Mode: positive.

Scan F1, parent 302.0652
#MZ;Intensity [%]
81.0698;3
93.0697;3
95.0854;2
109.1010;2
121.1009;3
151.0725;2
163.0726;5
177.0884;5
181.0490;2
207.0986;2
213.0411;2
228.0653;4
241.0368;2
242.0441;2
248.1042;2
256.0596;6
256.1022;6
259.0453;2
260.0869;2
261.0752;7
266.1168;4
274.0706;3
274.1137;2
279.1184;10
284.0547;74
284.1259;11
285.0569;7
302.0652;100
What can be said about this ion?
Likely formula C15H11NO6 ([M+H]+, ion C15H12NO6+). Elutes at 240 s.
Peaks:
m/z 228.0653 C13H10NO3+ (C2H2O3 lost)
m/z 256.0596 C14H10NO4+ (CH2O2 lost)
m/z 274.0706 C14H12NO5+ (CO lost)
m/z 284.0547 C15H10NO5+ (H2O lost)
m/z 302.0652 precursor

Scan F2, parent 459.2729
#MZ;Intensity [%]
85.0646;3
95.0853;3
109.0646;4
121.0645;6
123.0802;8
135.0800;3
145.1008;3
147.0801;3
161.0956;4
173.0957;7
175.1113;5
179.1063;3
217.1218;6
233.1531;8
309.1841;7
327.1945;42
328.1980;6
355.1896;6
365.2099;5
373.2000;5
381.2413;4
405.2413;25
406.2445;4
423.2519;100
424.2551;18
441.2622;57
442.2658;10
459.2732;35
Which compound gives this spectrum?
Ion formula C27H39O6+; adduct and structure open. Likely class: Steroids and steroid derivatives. Elutes at 240 s.
Peaks:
m/z 121.0645 C8H9O+
m/z 123.0802 C8H11O+
m/z 173.0957 C12H13O+
m/z 175.1113 C12H15O+
m/z 217.1218 C14H17O2+
m/z 233.1531 C15H21O2+
m/z 309.1841 C21H25O2+
m/z 327.1945 C21H27O3+
m/z 355.1896 C22H27O4+
m/z 365.2099 C24H29O3+ (C3H10O3 lost)
m/z 373.2000 C22H29O5+ (C5H10O lost)
m/z 381.2413 C25H33O3+ (C2H6O3 lost)
m/z 405.2413 C27H33O3+ (3 H2O lost)
m/z 423.2519 C27H35O4+ (2 H2O lost)
m/z 441.2622 C27H37O5+ (H2O lost)
m/z 459.2732 precursor

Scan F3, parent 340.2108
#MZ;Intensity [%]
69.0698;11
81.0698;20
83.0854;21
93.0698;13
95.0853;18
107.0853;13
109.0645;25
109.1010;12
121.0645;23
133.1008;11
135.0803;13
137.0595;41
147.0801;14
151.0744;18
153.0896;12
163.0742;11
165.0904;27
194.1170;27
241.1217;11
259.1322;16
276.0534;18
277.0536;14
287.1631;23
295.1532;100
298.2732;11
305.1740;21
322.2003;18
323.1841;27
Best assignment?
Ion formula C18H30NO5+; adduct and structure open. Elutes at 241 s.
Peaks:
m/z 69.0698 C5H9+
m/z 81.0698 C6H9+
m/z 83.0854 C6H11+
m/z 93.0698 C7H9+
m/z 95.0853 C7H11+
m/z 107.0853 C8H11+
m/z 109.0645 C7H9O+
m/z 109.1010 C8H13+
m/z 121.0645 C8H9O+
m/z 133.1008 C10H13+
m/z 135.0803 C9H11O+
m/z 137.0595 C8H9O2+
m/z 147.0801 C10H11O+
m/z 151.0744 C9H11O2+
m/z 163.0742 C10H11O2+
m/z 165.0904 C10H13O2+
m/z 194.1170 C11H16NO2+
m/z 241.1217 C16H17O2+ (C2H13NO3 lost)
m/z 259.1322 C16H19O3+ (C2H11NO2 lost)
m/z 287.1631 C18H23O3+ (2 H2O + NH3 lost)
m/z 295.1532 C16H23O5+ (C2H7N lost)
m/z 305.1740 C18H25O4+ (H2O + NH3 lost)
m/z 322.2003 C18H28NO4+ (H2O lost)
m/z 323.1841 C18H27O5+ (NH3 lost)

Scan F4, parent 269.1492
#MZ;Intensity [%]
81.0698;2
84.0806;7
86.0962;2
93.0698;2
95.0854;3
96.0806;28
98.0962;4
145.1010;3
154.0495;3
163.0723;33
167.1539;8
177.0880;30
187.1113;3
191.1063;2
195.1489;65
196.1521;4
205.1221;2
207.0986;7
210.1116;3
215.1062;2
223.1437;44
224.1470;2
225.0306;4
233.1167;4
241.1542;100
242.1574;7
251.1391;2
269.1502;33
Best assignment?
Likely formula C13H20N2O4 ([M+H]+, ion C13H21N2O4+). Elutes at 242 s.
Candidates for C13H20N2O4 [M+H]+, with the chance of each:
Gramipiperazine B, CCC(C)C1NC(=O)C2CCCC(C(=O)O)N2C1=O, p=0.25
CC(C)CC1NC(=O)C2CCCC(C(=O)O)N2C1=O (in silico), p=0.03
something else, p=0.72
Peaks:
m/z 84.0806 C5H10N+
m/z 96.0806 C6H10N+
m/z 98.0962 C6H12N+
m/z 167.1539 C10H19N2+
m/z 195.1489 C11H19N2O+ (C2H2O3 lost)
m/z 223.1437 C12H19N2O2+ (CH2O2 lost)
m/z 241.1542 C12H21N2O3+ (CO lost)
m/z 269.1502 precursor

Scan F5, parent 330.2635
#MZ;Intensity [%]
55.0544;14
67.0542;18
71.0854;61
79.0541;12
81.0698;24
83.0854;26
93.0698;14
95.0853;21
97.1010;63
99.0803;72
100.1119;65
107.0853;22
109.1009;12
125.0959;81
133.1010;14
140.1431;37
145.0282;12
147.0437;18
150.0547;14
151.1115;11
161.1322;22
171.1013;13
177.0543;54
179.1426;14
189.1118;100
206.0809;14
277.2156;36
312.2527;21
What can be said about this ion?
Ion formula C18H36NO4+; adduct and structure open. Elutes at 243 s.
Peaks:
m/z 55.0544 C4H7+
m/z 67.0542 C5H7+
m/z 71.0854 C5H11+
m/z 79.0541 C6H7+
m/z 81.0698 C6H9+
m/z 83.0854 C6H11+
m/z 93.0698 C7H9+
m/z 95.0853 C7H11+
m/z 97.1010 C7H13+
m/z 99.0803 C6H11O+
m/z 100.1119 C6H14N+
m/z 107.0853 C8H11+
m/z 109.1009 C8H13+
m/z 125.0959 C8H13O+
m/z 133.1010 C10H13+
m/z 140.1431 C9H18N+
m/z 151.1115 C10H15O+
m/z 161.1322 C12H17+
m/z 171.1013 C9H15O3+
m/z 179.1426 C12H19O+
m/z 189.1118 C9H17O4+
m/z 277.2156 C18H29O2+ (2 H2O + NH3 lost)
m/z 312.2527 C18H34NO3+ (H2O lost)

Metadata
Species: Alternaria
Acquired on: Q Exactive
Study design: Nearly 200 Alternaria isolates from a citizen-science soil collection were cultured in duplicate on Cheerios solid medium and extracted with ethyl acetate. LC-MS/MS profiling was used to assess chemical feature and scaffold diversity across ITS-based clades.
Extract: ethyl acetate
Method: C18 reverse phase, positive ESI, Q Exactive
Time: 3 weeks
Material: fungal culture extract
Title: Chemical and Genetic Fungal Diversity
Keywords: LCMS, ALTERNARIA
